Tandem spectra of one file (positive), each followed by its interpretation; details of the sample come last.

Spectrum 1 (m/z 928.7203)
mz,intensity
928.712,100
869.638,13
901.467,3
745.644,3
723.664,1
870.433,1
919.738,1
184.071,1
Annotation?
C54H100NNaO7P+; most likely C54H100NO7P as [M+Na]+. No structure assigned. Class: Glycerophospholipids. Observed at 540 s.
Peak assignments: 869.638: C51H91NaO7P+; 928.712: C54H100NNaO7P+ (precursor)

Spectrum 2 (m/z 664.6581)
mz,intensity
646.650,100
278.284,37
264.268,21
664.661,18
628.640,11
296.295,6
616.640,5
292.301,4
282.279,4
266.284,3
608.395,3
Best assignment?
Composition C43H86NO3+; not identified further. Observed at 544 s.
Peak assignments: 264.268: C18H34N+; 278.284: C19H36N+; 296.295: C19H38NO+; 616.640: C42H82NO+; 628.640: C43H82NO+; 646.650: C43H84NO2+; 664.661: C43H86NO3+ (precursor)

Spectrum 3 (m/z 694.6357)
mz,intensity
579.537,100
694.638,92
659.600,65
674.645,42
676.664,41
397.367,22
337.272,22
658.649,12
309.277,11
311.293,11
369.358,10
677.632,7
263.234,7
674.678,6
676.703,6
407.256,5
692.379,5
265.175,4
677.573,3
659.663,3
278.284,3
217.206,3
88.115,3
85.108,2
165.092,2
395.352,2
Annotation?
diacylglycerol; DG 18:2_22:0; C43H80O5; [M+NH4]+. Observed at 544 s.
Peak assignments: 309.277: C20H37O2+; 311.293: C20H39O2+; 337.272: C21H37O3+; 397.367: C25H49O3+; 579.537: C37H71O4+; 659.600: C43H79O4+; 694.638: C43H84NO5+ (precursor)

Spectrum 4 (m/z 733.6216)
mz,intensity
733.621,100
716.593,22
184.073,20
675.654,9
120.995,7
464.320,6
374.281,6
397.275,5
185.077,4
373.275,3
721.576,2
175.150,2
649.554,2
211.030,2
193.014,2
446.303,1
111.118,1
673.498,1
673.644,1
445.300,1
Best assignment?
sphingomyelin; SM 36:0;O2; C41H85N2O6P; [M+H]+. Observed at 545 s.
Peak assignments: 111.118: C8H15+; 184.073: C5H15NO4P+; 649.554: C37H78O6P+; 716.593: C41H83NO6P+; 733.621: C41H86N2O6P+ (precursor)

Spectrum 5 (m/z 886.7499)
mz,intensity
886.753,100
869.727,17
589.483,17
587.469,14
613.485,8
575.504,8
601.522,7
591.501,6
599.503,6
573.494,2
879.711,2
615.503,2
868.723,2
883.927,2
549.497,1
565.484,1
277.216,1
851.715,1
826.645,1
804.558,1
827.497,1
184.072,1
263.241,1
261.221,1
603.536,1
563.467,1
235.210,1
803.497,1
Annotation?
Ion formula probably C55H100NO7+. Observed at 550 s.
Peak assignments: 277.216: C18H29O2+; 565.484: C35H65O5+; 575.504: C37H67O4+; 587.469: C37H63O5+; 589.483: C37H65O5+; 591.501: C37H67O5+; 599.503: C39H67O4+; 601.522: C39H69O4+; 613.485: C39H65O5+; 615.503: C39H67O5+; 851.715: C55H95O6+; 869.727: C55H97O7+; 886.753: C55H100NO7+ (precursor)

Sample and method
Organism: Homo sapiens
Study design: Serum lipidomics of patients with secondary progressive multiple sclerosis (SPMS) compared with benign multiple sclerosis (BMS). The aim is to find lipid biomarkers that distinguish SPMS from BMS. Pooled plasma, lipid standards and experiment pool runs serve as controls.
Preparation in this study: Serum lipid extraction.
Material: serum
Clinical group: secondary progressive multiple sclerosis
Method: LC-QTOF positive mode
Study: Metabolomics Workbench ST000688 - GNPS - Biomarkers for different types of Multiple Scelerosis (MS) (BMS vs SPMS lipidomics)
